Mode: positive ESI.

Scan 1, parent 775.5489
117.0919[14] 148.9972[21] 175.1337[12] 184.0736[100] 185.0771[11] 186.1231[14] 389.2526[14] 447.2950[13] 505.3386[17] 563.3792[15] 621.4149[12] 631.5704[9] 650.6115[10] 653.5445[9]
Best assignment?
Unknown. Elutes at 608 s.

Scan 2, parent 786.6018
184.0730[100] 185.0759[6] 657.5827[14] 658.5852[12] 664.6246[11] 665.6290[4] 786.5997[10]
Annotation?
Fragments are those of a phosphatidylcholine. Mass fits PC 36:2, C44H84NO8P, as [M+H]+. Sum composition; the individual chains are not resolved. Elutes at 632 s.
Assigned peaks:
  184.0730 C5H15NO4P+
  657.5827 C43H77O4+ loss of CH8NO4P
  658.5852 C43H78O4+•
  664.6246 C42H82NO4+ loss of C2H3O4P
  786.5997 C44H85NO8P+ precursor

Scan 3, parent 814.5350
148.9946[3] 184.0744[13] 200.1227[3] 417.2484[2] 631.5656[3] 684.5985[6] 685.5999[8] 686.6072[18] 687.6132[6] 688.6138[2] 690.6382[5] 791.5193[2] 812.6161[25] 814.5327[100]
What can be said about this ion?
The ion is best explained as C47H77NO8P+. Elutes at 636 s.
Assigned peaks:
  184.0744 C12H10NO+
  814.5327 C47H77NO8P+ precursor

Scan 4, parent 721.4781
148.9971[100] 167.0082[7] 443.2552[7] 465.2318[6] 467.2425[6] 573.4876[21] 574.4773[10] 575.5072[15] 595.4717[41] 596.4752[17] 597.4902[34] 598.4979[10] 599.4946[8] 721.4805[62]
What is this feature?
C39H71NaO8P+; most likely C39H71O8P as [M+Na]+. No structure assigned. Elutes at 780 s.
Candidates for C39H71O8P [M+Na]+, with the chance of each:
  CCC=CCC=CCC=CCCCCCCCC(=O)OC(COC(=O)CCCCCCCCCCCCCCC)COP(=O)(O)OCC: 0.30
  CCC=CCC=CCC=CCCCCCCCC(=O)OCC(COP(=O)(O)OCC)OC(=O)CCCCCCCCCCCCCCC (in silico): 0.06
  CCCCC=CCCCCCCCC(=O)OCC(COP(=O)(O)OCC)OC(=O)CCCCCCCCCC=CCC=CCCCCC: 0.05
  none of these: 0.59
Assigned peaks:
  148.9971 C2H7NaO4P+
  167.0082 C2H9NaO5P+
  443.2552 C23H40O6P+
  573.4876 C37H65O4+ loss of C2H6NaO4P
  721.4805 C39H71NaO8P+ precursor

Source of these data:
Source given for the study: food metagenome
Acquired on: maXis
Extract: ethanol-water
Method: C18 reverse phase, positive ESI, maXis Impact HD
Material: food
Project: GFOP - Food - Plate1-26;28
Keywords: Food, Global FoodOmics, GFOP, Beverage
